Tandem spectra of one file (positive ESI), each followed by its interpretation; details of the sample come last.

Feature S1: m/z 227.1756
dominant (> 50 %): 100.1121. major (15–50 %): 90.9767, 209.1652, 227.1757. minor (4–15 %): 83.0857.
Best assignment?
Ion formula C12H23N2O2+; adduct and structure open. tR 636 s.
Annotated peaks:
m/z 227.1757 C12H23N2O2+ precursor
m/z 209.1652 C12H21N2O+ (loss of H2O)
m/z 100.1121 C6H14N+
m/z 83.0857 C6H11+

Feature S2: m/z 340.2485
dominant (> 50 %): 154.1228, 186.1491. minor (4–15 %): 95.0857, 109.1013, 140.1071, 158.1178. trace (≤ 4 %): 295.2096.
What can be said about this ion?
Ion formula C19H34NO4+; adduct and structure open. tR 634 s.
Annotated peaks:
m/z 186.1491 C10H20NO2+
m/z 158.1178 C8H16NO2+
m/z 154.1228 C9H16NO+
m/z 140.1071 C8H14NO+
m/z 109.1013 C8H13+
m/z 95.0857 C7H11+

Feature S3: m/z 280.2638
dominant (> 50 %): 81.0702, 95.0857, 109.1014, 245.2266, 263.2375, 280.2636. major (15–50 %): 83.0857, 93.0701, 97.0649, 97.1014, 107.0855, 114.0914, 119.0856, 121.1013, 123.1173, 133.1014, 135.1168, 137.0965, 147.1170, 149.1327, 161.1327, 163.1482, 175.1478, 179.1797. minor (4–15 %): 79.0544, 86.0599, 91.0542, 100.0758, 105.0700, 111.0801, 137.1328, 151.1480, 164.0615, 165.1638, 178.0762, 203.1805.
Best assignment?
Ion formula C18H34NO+; adduct and structure open. tR 630 s.
Annotated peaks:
m/z 280.2636 C18H34NO+ precursor
m/z 263.2375 C18H31O+ (loss of NH3)
m/z 245.2266 C18H29+ (loss of H2O + NH3)
m/z 203.1805 C15H23+ (loss of C3H11NO)
m/z 179.1797 C13H23+
m/z 165.1638 C12H21+
m/z 163.1482 C12H19+
m/z 151.1480 C11H19+
m/z 149.1327 C11H17+
m/z 147.1170 C11H15+
m/z 137.1328 C10H17+
m/z 137.0965 C9H13O+
m/z 135.1168 C10H15+
m/z 133.1014 C10H13+
m/z 123.1173 C9H15+
m/z 121.1013 C9H13+
m/z 119.0856 C9H11+
m/z 114.0914 C6H12NO+
m/z 111.0801 C7H11O+
m/z 109.1014 C8H13+
m/z 107.0855 C8H11+
m/z 105.0700 C8H9+
m/z 100.0758 C5H10NO+
m/z 97.1014 C7H13+
m/z 97.0649 C6H9O+
m/z 95.0857 C7H11+
m/z 93.0701 C7H9+
m/z 91.0542 C7H7+
m/z 86.0599 C4H8NO+
m/z 83.0857 C6H11+
m/z 81.0702 C6H9+
m/z 79.0544 C6H7+

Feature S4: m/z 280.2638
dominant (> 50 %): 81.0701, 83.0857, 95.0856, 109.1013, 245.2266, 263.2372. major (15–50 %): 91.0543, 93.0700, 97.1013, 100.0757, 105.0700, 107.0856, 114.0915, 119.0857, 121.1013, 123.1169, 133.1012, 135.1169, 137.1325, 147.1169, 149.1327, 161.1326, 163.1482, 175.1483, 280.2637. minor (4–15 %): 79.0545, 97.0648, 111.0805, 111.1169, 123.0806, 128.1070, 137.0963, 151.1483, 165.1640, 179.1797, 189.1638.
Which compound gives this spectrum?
Ion formula C18H34NO+; adduct and structure open. Class: Fatty Acyls. tR 636 s.
Annotated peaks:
m/z 280.2637 C18H34NO+ precursor
m/z 263.2372 C18H31O+ (loss of NH3)
m/z 245.2266 C18H29+ (loss of H2O + NH3)
m/z 179.1797 C13H23+
m/z 165.1640 C12H21+
m/z 163.1482 C12H19+
m/z 151.1483 C11H19+
m/z 149.1327 C11H17+
m/z 147.1169 C11H15+
m/z 137.1325 C10H17+
m/z 137.0963 C9H13O+
m/z 135.1169 C10H15+
m/z 133.1012 C10H13+
m/z 128.1070 C7H14NO+
m/z 123.1169 C9H15+
m/z 123.0806 C8H11O+
m/z 121.1013 C9H13+
m/z 119.0857 C9H11+
m/z 114.0915 C6H12NO+
m/z 111.1169 C8H15+
m/z 111.0805 C7H11O+
m/z 109.1013 C8H13+
m/z 107.0856 C8H11+
m/z 105.0700 C8H9+
m/z 100.0757 C5H10NO+
m/z 97.1013 C7H13+
m/z 97.0648 C6H9O+
m/z 95.0856 C7H11+
m/z 93.0700 C7H9+
m/z 91.0543 C7H7+
m/z 83.0857 C6H11+
m/z 81.0701 C6H9+
m/z 79.0545 C6H7+

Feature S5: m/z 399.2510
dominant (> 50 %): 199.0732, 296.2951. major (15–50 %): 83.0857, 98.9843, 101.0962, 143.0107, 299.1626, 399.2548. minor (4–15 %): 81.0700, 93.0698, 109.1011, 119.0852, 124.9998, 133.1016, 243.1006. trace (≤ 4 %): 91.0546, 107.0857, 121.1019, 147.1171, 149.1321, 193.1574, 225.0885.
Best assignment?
Tri(butoxyethyl)phosphate, CCCCOCCOP(=O)(OCCOCCCC)OCCOCCCC; C18H39O7P, [M+H]+. No standard was run. tR 636 s.
Annotated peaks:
m/z 399.2548 C18H40O7P+ precursor
m/z 299.1626 C12H28O6P+ from *OP(=O)(OCCOCCCC)OCCOCCCC
m/z 199.0732 C6H16O5P+
m/z 143.0107 C2H8O5P+
m/z 133.1016 C10H13+
m/z 124.9998 C2H6O4P+
m/z 119.0852 C9H11+
m/z 109.1011 C8H13+
m/z 101.0962 C6H13O+ from *CCOCCCC
m/z 98.9843 H4O4P+
m/z 93.0698 C7H9+
m/z 83.0857 C6H11+
m/z 81.0700 C6H9+
Possible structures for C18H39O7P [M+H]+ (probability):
Tri(butoxyethyl)phosphate, CCCCOCCOP(=O)(OCCOCCCC)OCCOCCCC: 0.91
other: 0.09

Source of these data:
Source given for the study: environmental samples
Mass spectrometer: Q Exactive
Material: reef water dissolved organic matter
Setting: coral reef
Study: Moorea2021 Diel PearlJam Recharge
Tags: Coral reefs, DOM
